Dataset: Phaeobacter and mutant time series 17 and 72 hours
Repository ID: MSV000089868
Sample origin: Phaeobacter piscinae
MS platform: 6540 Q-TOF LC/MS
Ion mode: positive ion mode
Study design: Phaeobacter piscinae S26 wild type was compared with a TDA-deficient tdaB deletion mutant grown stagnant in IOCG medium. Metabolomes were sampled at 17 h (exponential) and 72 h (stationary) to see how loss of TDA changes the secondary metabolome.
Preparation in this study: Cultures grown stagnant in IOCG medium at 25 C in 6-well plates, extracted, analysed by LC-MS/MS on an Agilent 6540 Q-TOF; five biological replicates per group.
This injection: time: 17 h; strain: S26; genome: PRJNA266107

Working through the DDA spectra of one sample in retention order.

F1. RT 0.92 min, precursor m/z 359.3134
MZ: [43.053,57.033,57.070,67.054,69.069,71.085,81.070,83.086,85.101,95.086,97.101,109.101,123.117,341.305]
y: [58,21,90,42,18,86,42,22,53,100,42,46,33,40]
ann: [null,"C3H5O+","C4H9+","C5H7+","C5H9+","C5H11+","C6H9+","C6H11+","C6H13+","C7H11+","C7H13+","C8H13+","C9H15+","C21H41O3+ (loss of H2O)"]
Annotation?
C21H42O4, seen as [M+H]+: MG 18:0. Compound class: monoacylglycerol.

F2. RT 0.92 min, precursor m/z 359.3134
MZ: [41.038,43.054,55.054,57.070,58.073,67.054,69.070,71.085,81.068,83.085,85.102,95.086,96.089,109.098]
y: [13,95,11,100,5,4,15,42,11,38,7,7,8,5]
ann: ["C3H5+","C3H7+","C4H7+","C4H9+",null,"C5H7+","C5H9+","C5H11+",null,"C6H11+","C6H13+","C7H11+",null,null]
What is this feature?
Ion C21H43O4+, likely [M+H]+ of C21H42O4; structure open. Class: Glycerolipids. Estimated probability 0.99.

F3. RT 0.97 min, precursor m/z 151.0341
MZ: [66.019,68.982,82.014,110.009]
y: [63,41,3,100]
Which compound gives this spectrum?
Unknown.

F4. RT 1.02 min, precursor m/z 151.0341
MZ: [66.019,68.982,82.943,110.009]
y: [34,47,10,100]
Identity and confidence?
Unassigned.

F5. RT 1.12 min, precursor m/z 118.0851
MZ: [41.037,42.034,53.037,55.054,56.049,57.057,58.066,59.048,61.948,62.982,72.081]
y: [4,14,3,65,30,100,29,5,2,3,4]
ann: [null,"C2H4N+ (loss of C3H8O2)",null,"C4H7+ (loss of CH5NO2)","C3H6N+ (loss of C2H6O2)",null,"C3H8N+ (loss of C2H4O2)","C3H7O+ (loss of C2H5NO)",null,null,"C4H10N+ (loss of CH2O2)"]
Which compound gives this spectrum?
Ion formula C5H12NO2+; adduct and structure open. Estimated probability 0.92.

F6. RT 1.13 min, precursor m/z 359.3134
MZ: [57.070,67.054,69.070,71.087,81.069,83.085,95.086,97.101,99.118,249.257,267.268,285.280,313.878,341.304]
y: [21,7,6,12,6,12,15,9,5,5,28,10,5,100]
ann: ["C4H9+","C5H7+","C5H9+","C5H11+",null,"C6H11+","C7H11+","C7H13+","C7H15+","C18H33+","C18H35O+ (loss of C3H8O3)","C18H37O2+ (loss of C3H6O2)",null,"C21H41O3+ (loss of H2O)"]
Which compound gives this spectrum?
Ion C21H43O4+, likely [M+H]+ of C21H42O4; structure open. Class: Glycerolipids. Estimated probability 0.97.

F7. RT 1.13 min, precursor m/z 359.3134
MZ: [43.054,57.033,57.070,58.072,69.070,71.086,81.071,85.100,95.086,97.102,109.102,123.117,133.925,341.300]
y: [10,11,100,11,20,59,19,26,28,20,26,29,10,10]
ann: [null,"C3H5O+","C4H9+",null,"C5H9+","C5H11+",null,"C6H13+","C7H11+","C7H13+","C8H13+","C9H15+",null,null]
Identity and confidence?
Tentative: MG 18:0 (C21H42O4, [M+H]+). Compound class: monoacylglycerol.

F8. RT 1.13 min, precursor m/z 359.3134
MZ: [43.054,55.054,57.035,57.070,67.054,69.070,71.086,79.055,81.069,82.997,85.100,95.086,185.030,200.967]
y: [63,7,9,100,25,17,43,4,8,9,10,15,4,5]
ann: ["C3H7+","C4H7+",null,"C4H9+","C5H7+","C5H9+","C5H11+",null,"C6H9+",null,"C6H13+","C7H11+",null,null]
Which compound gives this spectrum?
Ion C21H43O4+, likely [M+H]+ of C21H42O4; structure open. Class: Glycerolipids. Estimated probability 0.98.

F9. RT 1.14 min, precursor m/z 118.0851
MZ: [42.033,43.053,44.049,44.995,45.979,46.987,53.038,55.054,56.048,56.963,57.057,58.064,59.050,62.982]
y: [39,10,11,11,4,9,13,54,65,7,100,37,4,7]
ann: ["C2H4N+ (loss of C3H8O2)","C3H7+ (loss of C2H5NO2)","C2H6N+ (loss of C3H6O2)",null,null,null,"C4H5+ (loss of CH7NO2)","C4H7+ (loss of CH5NO2)","C3H6N+ (loss of C2H6O2)",null,null,"C3H8N+ (loss of C2H4O2)","C3H7O+ (loss of C2H5NO)",null]
What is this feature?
Ion formula C5H12NO2+; adduct and structure open. Estimated probability 0.92.

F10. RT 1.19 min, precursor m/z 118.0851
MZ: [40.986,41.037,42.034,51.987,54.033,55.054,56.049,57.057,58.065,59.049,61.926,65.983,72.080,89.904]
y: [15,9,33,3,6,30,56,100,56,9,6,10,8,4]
ann: [null,null,"C2H4N+ (loss of C3H8O2)",null,"C3H4N+ (loss of C2H8O2)","C4H7+ (loss of CH5NO2)","C3H6N+ (loss of C2H6O2)",null,"C3H8N+ (loss of C2H4O2)","C3H7O+ (loss of C2H5NO)",null,null,"C4H10N+ (loss of CH2O2)",null]
Annotation?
Ion formula C5H12NO2+; adduct and structure open. Estimated probability 0.92.

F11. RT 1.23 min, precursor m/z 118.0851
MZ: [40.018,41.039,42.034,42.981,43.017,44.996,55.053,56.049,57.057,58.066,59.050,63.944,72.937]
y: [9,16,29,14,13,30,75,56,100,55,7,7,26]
ann: [null,"C3H5+ (loss of C2H7NO2)","C2H4N+ (loss of C3H8O2)",null,"C2H3O+ (loss of C3H9NO)","CHO2+ (loss of C4H11N)","C4H7+ (loss of CH5NO2)","C3H6N+ (loss of C2H6O2)",null,"C3H8N+ (loss of C2H4O2)","C3H7O+ (loss of C2H5NO)",null,null]
What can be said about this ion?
Level 3: related to the [M+H]+ ion of 2-aminobutyric acid, CCC(N)C(=O)O, with +CH2 (+14.0157 Da). Ion C5H12NO2+, neutral C5H11NO2. Most simply one more CH2 (methylated form or homolog), position undetermined. The scaffold is a hypothesis.

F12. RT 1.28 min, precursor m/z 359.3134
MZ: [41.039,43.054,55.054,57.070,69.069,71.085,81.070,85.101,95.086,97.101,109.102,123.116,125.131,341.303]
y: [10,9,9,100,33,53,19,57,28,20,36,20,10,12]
ann: [null,null,"C4H7+","C4H9+","C5H9+","C5H11+","C6H9+","C6H13+","C7H11+","C7H13+","C8H13+","C9H15+",null,"C21H41O3+ (loss of H2O)"]
Which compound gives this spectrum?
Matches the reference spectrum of MG 18:0: C21H42O4, ion [M+H]+. Belongs to monoacylglycerol.

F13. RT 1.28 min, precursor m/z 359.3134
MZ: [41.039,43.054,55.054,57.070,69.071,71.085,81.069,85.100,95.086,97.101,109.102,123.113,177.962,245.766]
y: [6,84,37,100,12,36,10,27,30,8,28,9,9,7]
ann: ["C3H5+","C3H7+","C4H7+","C4H9+",null,"C5H11+","C6H9+","C6H13+","C7H11+","C7H13+","C8H13+",null,null,null]
Best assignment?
Ion C21H43O4+, likely [M+H]+ of C21H42O4; structure open. Class: Glycerolipids. Estimated probability 0.97.

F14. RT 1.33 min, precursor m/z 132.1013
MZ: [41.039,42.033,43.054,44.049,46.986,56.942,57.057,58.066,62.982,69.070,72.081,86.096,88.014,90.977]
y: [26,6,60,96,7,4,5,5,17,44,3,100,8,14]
ann: ["C3H5+ (loss of C3H9NO2)",null,"C3H7+ (loss of C3H7NO2)","C2H6N+ (loss of C4H8O2)",null,null,null,null,null,"C5H9+ (loss of CH5NO2)",null,"C5H12N+ (loss of CH2O2)",null,null]
Annotation?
Level 3: C6H13NO2 | [M+H]+ | Leucine or isomer | CC(C)CC(N)C(=O)O. Belongs to Carboxylic acids and derivatives.

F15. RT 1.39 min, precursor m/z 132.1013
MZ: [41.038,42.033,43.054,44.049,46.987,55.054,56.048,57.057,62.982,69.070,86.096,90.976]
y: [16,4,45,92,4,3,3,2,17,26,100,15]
ann: ["C3H5+ (loss of C3H9NO2)",null,"C3H7+ (loss of C3H7NO2)","C2H6N+ (loss of C4H8O2)",null,null,null,null,null,"C5H9+ (loss of CH5NO2)","C5H12N+ (loss of CH2O2)",null]
What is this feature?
C6H13NO2, [M+H]+: Leucine or an isomer (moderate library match). CC(C)CC(N)C(=O)O Alternative with the same formula: Isoleucine (CCC(C)C(N)C(=O)O). Class: Carboxylic acids and derivatives.

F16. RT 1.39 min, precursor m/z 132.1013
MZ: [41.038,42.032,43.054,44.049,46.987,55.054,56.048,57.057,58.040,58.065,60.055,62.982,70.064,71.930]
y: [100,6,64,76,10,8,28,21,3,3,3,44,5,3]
ann: ["C3H5+ (loss of C3H9NO2)",null,"C3H7+ (loss of C3H7NO2)","C2H6N+ (loss of C4H8O2)",null,"C4H7+ (loss of C2H7NO2)","C3H6N+ (loss of C3H8O2)",null,null,null,null,null,"C4H8N+ (loss of C2H6O2)",null]
What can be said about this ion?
Ion C6H14NO2+, likely [M+H]+ of C6H13NO2; structure open. Estimated probability 0.84.
Structure candidates for C6H13NO2 [M+H]+, most likely first: Leucine, CC(C)CC(N)C(=O)O 15%; Norleucine, CCCCC(N)C(=O)O 6%; none of these 79%

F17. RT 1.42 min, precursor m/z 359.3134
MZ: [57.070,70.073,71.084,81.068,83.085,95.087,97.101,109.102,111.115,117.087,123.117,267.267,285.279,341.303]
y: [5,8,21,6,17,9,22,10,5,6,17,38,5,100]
ann: ["C4H9+",null,null,null,"C6H11+",null,"C7H13+","C8H13+",null,null,"C9H15+","C18H35O+ (loss of C3H8O3)","C18H37O2+ (loss of C3H6O2)","C21H41O3+ (loss of H2O)"]
What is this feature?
C21H42O4, [M+H]+: MG 18:0 or an isomer (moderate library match). Branching and the place of the chain on the backbone are not determined. Belongs to monoacylglycerol.

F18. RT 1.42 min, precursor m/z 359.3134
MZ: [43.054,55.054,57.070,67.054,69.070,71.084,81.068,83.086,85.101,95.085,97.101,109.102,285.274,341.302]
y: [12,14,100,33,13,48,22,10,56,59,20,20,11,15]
ann: [null,"C4H7+","C4H9+","C5H7+","C5H9+","C5H11+",null,"C6H11+","C6H13+","C7H11+","C7H13+","C8H13+",null,"C21H41O3+ (loss of H2O)"]
Identity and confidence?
MG 18:0, C21H42O4, [M+H]+ (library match). Compound class: monoacylglycerol.

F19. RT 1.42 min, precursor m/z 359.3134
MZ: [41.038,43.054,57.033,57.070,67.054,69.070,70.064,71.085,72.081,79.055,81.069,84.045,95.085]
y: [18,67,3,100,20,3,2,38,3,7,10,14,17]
ann: ["C3H5+","C3H7+",null,"C4H9+","C5H7+",null,null,"C5H11+",null,"C6H7+","C6H9+",null,"C7H11+"]
Identity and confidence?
Ion C21H43O4+, likely [M+H]+ of C21H42O4; structure open. Class: Glycerolipids. Estimated probability 0.98.

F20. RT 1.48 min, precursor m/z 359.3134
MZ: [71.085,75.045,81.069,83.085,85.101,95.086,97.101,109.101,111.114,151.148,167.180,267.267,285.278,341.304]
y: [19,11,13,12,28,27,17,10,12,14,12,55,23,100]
ann: ["C5H11+","C3H7O2+","C6H9+","C6H11+","C6H13+","C7H11+","C7H13+","C8H13+",null,"C11H19+",null,"C18H35O+ (loss of C3H8O3)","C18H37O2+ (loss of C3H6O2)","C21H41O3+ (loss of H2O)"]
Which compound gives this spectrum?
Level 3: C21H42O4 | [M+H]+ | MG 18:0 or isomer. (monoacylglycerol)

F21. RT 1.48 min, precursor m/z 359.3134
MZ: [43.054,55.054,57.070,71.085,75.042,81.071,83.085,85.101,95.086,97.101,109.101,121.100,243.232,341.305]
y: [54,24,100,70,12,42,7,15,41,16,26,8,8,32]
ann: ["C3H7+","C4H7+","C4H9+","C5H11+",null,"C6H9+","C6H11+","C6H13+","C7H11+","C7H13+","C8H13+","C9H13+","C15H31O2+","C21H41O3+ (loss of H2O)"]
What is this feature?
Ion C21H43O4+, likely [M+H]+ of C21H42O4; structure open. Class: Glycerolipids. Estimated probability 0.96.

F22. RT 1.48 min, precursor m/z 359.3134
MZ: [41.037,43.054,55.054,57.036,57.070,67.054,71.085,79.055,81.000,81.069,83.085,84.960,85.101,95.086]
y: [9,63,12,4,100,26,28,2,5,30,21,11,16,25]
ann: [null,"C3H7+","C4H7+",null,"C4H9+","C5H7+","C5H11+",null,null,"C6H9+","C6H11+",null,"C6H13+","C7H11+"]
What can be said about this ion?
Ion C21H43O4+, likely [M+H]+ of C21H42O4; structure open. Class: Glycerolipids. Estimated probability 0.99.

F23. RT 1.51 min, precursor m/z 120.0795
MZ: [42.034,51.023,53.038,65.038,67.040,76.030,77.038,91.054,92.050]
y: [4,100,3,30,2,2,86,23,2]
ann: [null,"C4H3+ (loss of C4H7N)",null,"C5H5+ (loss of C3H5N)",null,null,"C6H5+ (loss of C2H5N)","C7H7+ (loss of CH3N)",null]
What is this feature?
Ion formula C8H10N+; adduct and structure open. Class: Benzene and substituted derivatives. Estimated probability 1.00.

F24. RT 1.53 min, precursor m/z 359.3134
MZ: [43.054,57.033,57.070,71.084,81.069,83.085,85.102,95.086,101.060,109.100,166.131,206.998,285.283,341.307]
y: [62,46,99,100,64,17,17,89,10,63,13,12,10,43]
ann: [null,"C3H5O+","C4H9+","C5H11+","C6H9+","C6H11+","C6H13+","C7H11+",null,null,null,null,null,null]
What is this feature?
[M+H]+ of C21H42O4. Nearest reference: MG 18:0; the fit is partial. The spectrum gives chain length, not branching or attachment site. Compound class: monoacylglycerol.

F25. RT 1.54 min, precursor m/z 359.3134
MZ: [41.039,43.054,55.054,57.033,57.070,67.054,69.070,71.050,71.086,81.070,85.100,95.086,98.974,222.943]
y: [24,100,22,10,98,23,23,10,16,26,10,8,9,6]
ann: ["C3H5+","C3H7+","C4H7+","C3H5O+","C4H9+","C5H7+","C5H9+",null,"C5H11+","C6H9+","C6H13+","C7H11+",null,null]
Which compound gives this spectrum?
Ion C21H43O4+, likely [M+H]+ of C21H42O4; structure open. Class: Glycerolipids. Estimated probability 0.99.

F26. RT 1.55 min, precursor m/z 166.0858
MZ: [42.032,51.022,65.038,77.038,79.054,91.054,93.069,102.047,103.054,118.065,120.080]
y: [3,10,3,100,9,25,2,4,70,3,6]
ann: [null,"C4H3+","C5H5+","C6H5+ phenyl","C6H7+ (loss of C3H5NO2)","C7H7+ benzyl/tropylium","C7H9+ (loss of C2H3NO2)",null,"C8H7+ (loss of CH5NO2)","C8H8N+ (loss of CH4O2)","C8H10N+ phenylalanine immonium"]
Identity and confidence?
Level 2: Phenylalanine | C9H11NO2 | [M+H]+ | NC(Cc1ccccc1)C(=O)O. Compound class: Organic acids and derivatives / Carboxylic acids and derivatives.

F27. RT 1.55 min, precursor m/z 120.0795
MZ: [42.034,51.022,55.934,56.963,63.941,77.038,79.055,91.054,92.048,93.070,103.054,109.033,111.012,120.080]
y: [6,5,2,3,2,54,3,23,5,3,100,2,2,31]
ann: ["C2H4N+ (loss of C6H6)","C4H3+ (loss of C4H7N)",null,null,null,"C6H5+ (loss of C2H5N)",null,"C7H7+ (loss of CH3N)",null,null,"C8H7+ (loss of NH3)",null,null,"precursor"]
Which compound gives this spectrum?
Ion formula C8H10N+; adduct and structure open. Estimated probability 1.00.

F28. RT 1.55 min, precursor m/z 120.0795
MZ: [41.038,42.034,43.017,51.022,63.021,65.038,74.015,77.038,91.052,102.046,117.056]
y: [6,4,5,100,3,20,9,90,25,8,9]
ann: ["C3H5+ (loss of C5H5N)",null,null,"C4H3+ (loss of C4H7N)",null,"C5H5+ (loss of C3H5N)",null,"C6H5+ (loss of C2H5N)",null,null,null]
Best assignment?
Ion formula C8H10N+; adduct and structure open. Class: Benzene and substituted derivatives. Estimated probability 1.00.

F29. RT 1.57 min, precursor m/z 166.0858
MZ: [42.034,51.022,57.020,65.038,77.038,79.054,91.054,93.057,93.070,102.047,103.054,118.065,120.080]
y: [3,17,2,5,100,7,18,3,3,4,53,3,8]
ann: ["C2H4N+","C4H3+",null,"C5H5+","C6H5+ phenyl","C6H7+ (loss of C3H5NO2)","C7H7+ benzyl/tropylium",null,"C7H9+ (loss of C2H3NO2)",null,"C8H7+ (loss of CH5NO2)","C8H8N+ (loss of CH4O2)","C8H10N+ phenylalanine immonium"]
What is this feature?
Level 2: Phenylalanine | C9H11NO2 | [M+H]+ | C(N)(Cc1ccccc1)C(=O)O. Class: Organic acids and derivatives > Carboxylic acids and derivatives.

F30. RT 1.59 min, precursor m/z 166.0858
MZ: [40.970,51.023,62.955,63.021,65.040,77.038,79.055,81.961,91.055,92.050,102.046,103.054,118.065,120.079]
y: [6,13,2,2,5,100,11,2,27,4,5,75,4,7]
ann: [null,"C4H3+",null,null,null,"C6H5+ phenyl",null,null,"C7H7+ benzyl/tropylium",null,null,"C8H7+ (loss of CH5NO2)","C8H8N+ (loss of CH4O2)",null]
What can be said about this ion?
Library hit: Phenylalanine; C9H11NO2; [M+H]+; NC(Cc1ccccc1)C(=O)O. Compound class: Organic acids and derivatives > Carboxylic acids and derivatives.
